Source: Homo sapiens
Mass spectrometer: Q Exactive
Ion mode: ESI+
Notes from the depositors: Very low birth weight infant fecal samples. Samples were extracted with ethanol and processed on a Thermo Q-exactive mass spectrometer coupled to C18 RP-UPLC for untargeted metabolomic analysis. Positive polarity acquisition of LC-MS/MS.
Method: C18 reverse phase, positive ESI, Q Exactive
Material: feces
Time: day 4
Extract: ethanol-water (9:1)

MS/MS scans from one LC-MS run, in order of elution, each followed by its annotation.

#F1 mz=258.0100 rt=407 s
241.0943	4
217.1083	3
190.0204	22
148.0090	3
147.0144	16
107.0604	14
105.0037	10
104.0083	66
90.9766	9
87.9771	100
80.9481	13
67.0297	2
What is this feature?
Unknown.

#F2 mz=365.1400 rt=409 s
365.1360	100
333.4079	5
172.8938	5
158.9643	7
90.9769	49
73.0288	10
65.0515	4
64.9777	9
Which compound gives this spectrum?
No annotation.

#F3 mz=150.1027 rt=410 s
150.1025	100	C8H12N3+ precursor
134.0710	7	C7H8N3+ loss of CH4
133.0761	15	C8H9N2+ loss of NH3
126.0660	2
123.0917	5	C7H11N2+ loss of HCN
110.0840	20
110.0724	3	C5H8N3+ loss of C3H4
110.0601	8
109.0761	32	C6H9N2+ loss of C2H3N
108.0808	2	C7H10N+ loss of CH2N2
108.0557	5	C5H6N3+ loss of C3H6
105.0333	2
91.0543	4	C7H7+ loss of CH5N3
89.0596	2
83.0605	5	C4H7N2+ loss of C4H5N
82.0654	2	C5H8N+ loss of C3H4N2
69.0450	2	C3H5N2+ loss of C5H7N
68.0499	7	C4H6N+ loss of C4H6N2
Identity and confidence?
Composition C8H12N3+; not identified further.

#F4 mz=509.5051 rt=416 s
509.5063	12	C32H65N2O2+ precursor
310.3078	4
299.3044	34	C18H39N2O+
283.2816	18
282.3041	4
282.2777	91	C18H36NO+
281.2941	32	C18H37N2+
271.2749	26	C16H35N2O+
255.2518	16
254.2713	6
254.2475	100	C16H32NO+
253.2635	35	C16H33N2+
170.0300	12
90.9768	5
89.0598	6
73.0287	11	C3H5O2+
64.9779	5
57.0705	4
Best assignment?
Likely formula C32H64N2O2 ([M+H]+, ion C32H65N2O2+). Class: Fatty Acyls.
Chance of each structure for C32H64N2O2 [M+H]+: N-[2-(tetradecanoylamino)ethyl]hexadecanamide, CCCCCCCCCCCCCCCC(=O)NCCNC(=O)CCCCCCCCCCCCC (50%) | none of these (50%)

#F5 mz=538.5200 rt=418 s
520.5093	4
299.3061	7
283.2823	11
282.2783	38	C18H36NO+
281.2956	8
265.2720	20
264.2684	100	C18H34N+
252.2691	8	C17H34N+
82.0654	5	C5H8N+
What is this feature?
ceramide; Cer 18:1;O2/16:0; C34H67NO3; [M+H]+.

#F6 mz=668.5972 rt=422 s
668.5945	100	C42H79NNaO3+ precursor
348.4144	7
158.1837	6
109.8572	6
101.0710	6
59.0610	9
59.0497	30	C3H7O+
58.0339	5
57.0706	5	C4H9+
57.0342	5	C3H5O+
Which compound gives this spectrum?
[M+Na]+ of Cer 42:3;O2, C42H79NO3. Another ion of the same compound would help confirm this.

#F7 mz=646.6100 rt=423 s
628.6063	4
282.2785	10	C18H36NO+
280.2634	12	C18H34NO+
265.2722	10
264.2686	69	C18H34N+
263.2558	17
262.2529	100	C18H32N+
252.2678	5	C17H34N+
250.2532	8	C17H32N+
117.0910	5	C6H13O2+
109.1012	2
87.0445	2
82.0654	6	C5H8N+
81.0700	2
67.0548	4
59.0497	19	C3H7O+
57.0340	5	C3H5O+
56.0500	3
Identity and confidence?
ceramide; Cer 42:3;O2; C42H79NO3; [M+H]+. Sum composition; the individual chains are not resolved.

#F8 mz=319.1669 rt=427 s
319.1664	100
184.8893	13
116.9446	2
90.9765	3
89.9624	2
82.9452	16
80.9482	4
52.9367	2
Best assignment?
No annotation.

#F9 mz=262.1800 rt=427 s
262.1802	100	C16H24NO2+ precursor
245.1572	2
204.1140	2
204.0762	2
203.0933	2
189.0919	3	C12H13O2+ loss of C4H11N
145.9125	2
107.9675	2
90.9766	3
64.9777	2
59.0609	3
58.0657	28	C3H8N+
57.0704	7	C4H9+
Which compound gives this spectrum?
Composition C16H24NO2+; not identified further.

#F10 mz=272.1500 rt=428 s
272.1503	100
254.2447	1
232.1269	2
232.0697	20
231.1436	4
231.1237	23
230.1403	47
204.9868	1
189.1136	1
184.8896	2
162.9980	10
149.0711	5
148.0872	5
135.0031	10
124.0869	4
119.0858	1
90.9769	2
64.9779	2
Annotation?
Unknown.

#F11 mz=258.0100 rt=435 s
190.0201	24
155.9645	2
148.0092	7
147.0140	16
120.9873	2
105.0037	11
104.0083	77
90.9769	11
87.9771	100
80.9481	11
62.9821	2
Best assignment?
No annotation.

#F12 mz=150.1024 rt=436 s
150.1025	100	C8H12N3+ precursor
134.0709	8	C7H8N3+ loss of CH4
133.0760	19	C8H9N2+ loss of NH3
126.0658	2
123.0916	5	C7H11N2+ loss of HCN
111.0871	1
110.0841	21
110.0723	5	C5H8N3+ loss of C3H4
110.0602	8
109.0761	32	C6H9N2+ loss of C2H3N
108.0809	3	C7H10N+ loss of CH2N2
108.0557	3	C5H6N3+ loss of C3H6
105.0334	1
91.0543	6	C7H7+ loss of CH5N3
89.0596	1
83.0606	4	C4H7N2+ loss of C4H5N
69.0450	3	C3H5N2+ loss of C5H7N
68.0499	7	C4H6N+ loss of C4H6N2
Identity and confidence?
Composition C8H12N3+; not identified further.

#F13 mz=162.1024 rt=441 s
162.1026	100	C9H12N3+ precursor
147.0793	1
146.0714	2	C8H8N3+ loss of CH4
145.0764	2	C9H9N2+ loss of NH3
140.0817	2
139.0267	3
136.0868	3	C7H10N3+ loss of C2H2
135.0914	2	C8H11N2+ loss of HCN
123.0791	4	C6H9N3+•
122.0963	1	C8H12N+ loss of CN2
122.0840	3	C7H10N2+•
122.0712	9	C6H8N3+ loss of C3H4
121.0763	3	C7H9N2+ loss of C2H3N
121.0162	3
120.0807	1	C8H10N+ loss of CH2N2
105.0335	4
95.0600	2	C5H7N2+ loss of C4H5N
90.9766	7
What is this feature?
Composition C9H12N3+; not identified further.

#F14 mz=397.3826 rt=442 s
397.3820	100	C29H49+ precursor
379.3143	24
215.1796	24	C16H23+ loss of C13H26
175.1484	35	C13H19+
162.9980	36
161.1327	86	C12H17+
149.1327	40	C11H17+
147.1169	87	C11H15+
135.1168	62	C10H15+
123.1169	25	C9H15+
109.1013	52	C8H13+
95.0854	50	C7H11+
90.9768	28
85.1014	29	C6H13+
83.0857	28	C6H11+
81.0701	44	C6H9+
71.0859	32	C5H11+
69.0703	32	C5H9+
Identity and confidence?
Composition C29H49+; not identified further.
Chance of each structure for C29H52O2 [M+H-2H2O]+: CCC(CCC(C)C1CCC2C3CCC4CC(O)CCC4(C)C3CC(O)C12C)C(C)C (6%) | Stigmastane-3,6-diol, CCC(CCC(C)C1CCC2C3CC(O)C4CC(O)CCC4(C)C3CCC12C)C(C)C (5%) | none of these (89%)

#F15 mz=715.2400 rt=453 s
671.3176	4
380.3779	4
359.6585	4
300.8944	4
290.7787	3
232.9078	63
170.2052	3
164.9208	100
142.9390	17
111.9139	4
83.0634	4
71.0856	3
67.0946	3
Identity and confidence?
Not annotated.

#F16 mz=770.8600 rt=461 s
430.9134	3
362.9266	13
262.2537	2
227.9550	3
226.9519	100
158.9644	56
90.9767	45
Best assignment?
No confident match or formula.

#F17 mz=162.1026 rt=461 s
162.1027	100	C9H12N3+ precursor
147.0791	1	C8H9N3+•
146.0957	1
146.0707	1	C8H8N3+ loss of CH4
145.0761	1	C9H9N2+ loss of NH3
140.0817	1
138.9928	1
136.0871	1	C7H10N3+ loss of C2H2
135.0917	1	C8H11N2+ loss of HCN
123.0792	2	C6H9N3+•
122.0965	2	C8H12N+ loss of CN2
122.0838	1	C7H10N2+•
122.0713	4	C6H8N3+ loss of C3H4
121.0760	2	C7H9N2+ loss of C2H3N
105.0336	1
95.0603	1	C5H7N2+ loss of C4H5N
94.0653	1	C6H8N+ loss of C3H4N2
90.9769	1
Which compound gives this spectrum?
Composition C9H12N3+; not identified further.

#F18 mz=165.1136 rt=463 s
165.1137	67	C8H13N4+ precursor
149.0909	4
149.0823	5	C7H9N4+ loss of CH4
149.0709	2
148.0869	66	C8H10N3+ loss of NH3
147.0916	5
125.0822	34	C5H9N4+ loss of C3H4
125.0712	9
124.0870	100	C6H10N3+ loss of C2H3N
123.0917	4	C7H11N2+ loss of CH2N2
108.0636	2
107.0604	34	C6H7N2+ loss of C2H6N2
83.0606	38	C4H7N2+ loss of C4H6N2
81.0425	4
66.0342	3
59.0609	6	C2H7N2+ loss of C6H6N2
Identity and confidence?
Composition C8H13N4+; not identified further.

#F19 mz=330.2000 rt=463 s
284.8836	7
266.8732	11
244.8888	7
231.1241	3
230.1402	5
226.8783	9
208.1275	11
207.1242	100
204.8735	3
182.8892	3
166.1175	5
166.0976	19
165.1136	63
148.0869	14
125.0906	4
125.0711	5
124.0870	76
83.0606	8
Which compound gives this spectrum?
Unknown.

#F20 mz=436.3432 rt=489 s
358.8271	7
208.9080	8
175.8716	7
167.0347	12	C8H7O4+
149.0236	100	C8H5O3+
90.9770	15
71.0858	13	C5H11+
57.0704	8	C4H9+
What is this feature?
Likely formula C26H42O4 ([M+NH4]+, ion C26H46NO4+). Class: Benzene and substituted derivatives.
Chance of each structure for C26H42O4 [M+NH4]+: Dinonyl phthalate, CCCCCCCCCOC(=O)c1ccccc1C(=O)OCCCCCCCCC (11%) | Octyl decyl phthalate, CCCCCCCCCCOC(=O)c1ccccc1C(=O)OCCCCCCCC (5%) | 1-O-heptyl 2-O-undecyl benzene-1,2-dicarboxylate, CCCCCCCCCCCOC(=O)c1ccccc1C(=O)OCCCCCCC (4%) | bis(2-ethylheptyl) benzene-1,2-dicarboxylate, CCCCCC(CC)COC(=O)c1ccccc1C(=O)OCC(CC)CCCCC (3%) | none of these (77%)
